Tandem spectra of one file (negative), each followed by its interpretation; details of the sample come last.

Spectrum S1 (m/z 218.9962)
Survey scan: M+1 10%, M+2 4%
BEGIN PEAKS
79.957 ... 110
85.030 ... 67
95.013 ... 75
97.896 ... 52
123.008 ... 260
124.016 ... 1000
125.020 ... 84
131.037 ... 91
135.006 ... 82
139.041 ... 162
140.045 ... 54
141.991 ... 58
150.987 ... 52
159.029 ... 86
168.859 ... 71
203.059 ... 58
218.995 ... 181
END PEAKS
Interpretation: C7H7O6S-; most likely C7H8O6S as [M-H]-. No structure assigned. Estimated probability 0.95. RT = 1.2 min Energy setting: 15.
Assigned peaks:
m/z 85.030 C4H5O2- (loss of C3H2O4S)
m/z 95.013 C5H3O2- (loss of C2H4O4S)
m/z 139.041 C7H7O3- (loss of SO3)
m/z 159.029 C6H7O5- (loss of COS)
m/z 218.995 C7H7O6S- precursor
Ranked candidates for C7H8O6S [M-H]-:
Methylpyrogallol sulfate 1, COc1cccc(O)c1OS(=O)(=O)O: 9%
Methylpyrogallol sulfate 2, COc1cccc(OS(=O)(=O)O)c1O: 7%
2-methylpyrogallol sulfate, COc1c(O)cccc1OS(=O)(=O)O: 4%
something else: 80%

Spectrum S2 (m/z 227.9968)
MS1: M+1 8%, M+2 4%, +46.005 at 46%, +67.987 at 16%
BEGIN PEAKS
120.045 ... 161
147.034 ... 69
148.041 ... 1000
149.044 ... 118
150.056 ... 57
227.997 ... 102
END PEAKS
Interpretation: C8H6NO5S-; most likely C8H7NO5S as [M-H]-. No structure assigned. Estimated probability 0.99. RT = 1.8 min Energy setting: 15.
Assigned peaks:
m/z 120.045 C7H6NO- (loss of CO4S)
m/z 148.041 C8H6NO2- (loss of SO3)
m/z 227.997 C8H6NO5S- precursor
Ranked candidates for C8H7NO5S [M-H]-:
(2-oxo-1,3-dihydroindol-5-yl) hydrogen sulfate, O=C1Cc2cc(OS(=O)(=O)O)ccc2N1: 22%
(5-hydroxy-1H-indol-6-yl) hydrogen sulfate, O=S(=O)(O)Oc1cc2[nH]ccc2cc1O: 7%
O=C1Cc2ccc(OS(=O)(=O)O)cc2N1 (in silico): 4%
something else: 67%

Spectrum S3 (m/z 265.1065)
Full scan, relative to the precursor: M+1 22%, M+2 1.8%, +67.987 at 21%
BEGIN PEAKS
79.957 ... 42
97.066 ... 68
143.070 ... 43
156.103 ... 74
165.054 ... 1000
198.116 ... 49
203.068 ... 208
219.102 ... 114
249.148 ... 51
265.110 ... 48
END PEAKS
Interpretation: The ion is C12H18NaO5-. Another ion of the same compound would help confirm this. Estimated probability 0.96. RT = 5.3 min Energy setting: 15.
Assigned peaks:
m/z 97.066 C6H9O- (loss of C6H9NaO4)
m/z 165.054 C7H10NaO3- (loss of C5H8O2)
m/z 203.068 C10H12NaO3- (loss of C2H6O2)
m/z 219.102 C11H16NaO3- (loss of CH2O2)

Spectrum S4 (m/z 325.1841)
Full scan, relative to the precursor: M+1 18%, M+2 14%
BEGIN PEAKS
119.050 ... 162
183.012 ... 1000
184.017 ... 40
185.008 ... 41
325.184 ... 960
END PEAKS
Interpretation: C18H29O3S-; most likely C18H30O3S as [M-H]-. No structure assigned. Estimated probability 0.98. RT = 7.6 min Energy setting: 15.
Assigned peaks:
m/z 119.050 C8H7O-
m/z 183.012 C8H7O3S- (loss of C10H22)
m/z 325.184 C18H29O3S- precursor
Ranked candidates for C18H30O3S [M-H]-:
4-dodecan-6-ylbenzenesulfonic acid, CCCCCCC(CCCCC)c1ccc(S(=O)(=O)O)cc1: 24%
4-dodecan-3-ylbenzenesulfonic acid, CCCCCCCCCC(CC)c1ccc(S(=O)(=O)O)cc1: 13%
4-dodecan-5-ylbenzenesulfonic acid, CCCCCCCC(CCCC)c1ccc(S(=O)(=O)O)cc1: 11%
Dodecylbenzenesulfonic acid, CCCCCCCCCCCCc1ccc(S(=O)(=O)O)cc1: 5%
4-dodecan-4-ylbenzenesulfonic acid, CCCCCCCCC(CCC)c1ccc(S(=O)(=O)O)cc1: 4%
something else: 43%

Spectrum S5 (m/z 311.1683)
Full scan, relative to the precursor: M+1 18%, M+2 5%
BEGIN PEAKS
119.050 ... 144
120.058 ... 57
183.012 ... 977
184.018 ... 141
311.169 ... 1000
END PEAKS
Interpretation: C17H27O3S-; most likely C17H28O3S as [M-H]-. No structure assigned. Likely class: Benzene and substituted derivatives. Estimated probability 0.94. RT = 13.4 min Energy setting: 15.
Assigned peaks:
m/z 119.050 C8H7O- (loss of C9H20O2S)
m/z 183.012 C8H7O3S- (loss of C9H20)
m/z 311.169 C17H27O3S- precursor
Ranked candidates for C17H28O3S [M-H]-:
4-undecan-3-ylbenzenesulfonic acid, CCCCCCCCC(CC)c1ccc(S(=O)(=O)O)cc1: 13%
4-undecan-6-ylbenzenesulfonic acid, CCCCCC(CCCCC)c1ccc(S(=O)(=O)O)cc1: 11%
C11-LAS, CCCCCCC(CCCC)c1ccc(S(=O)(=O)O)cc1: 7%
4-undecan-2-ylbenzenesulfonic acid, CCCCCCCCCC(C)c1ccc(S(=O)(=O)O)cc1: 7%
something else: 62%

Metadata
Mass spectrometer: Waters SYNAPT G2-S
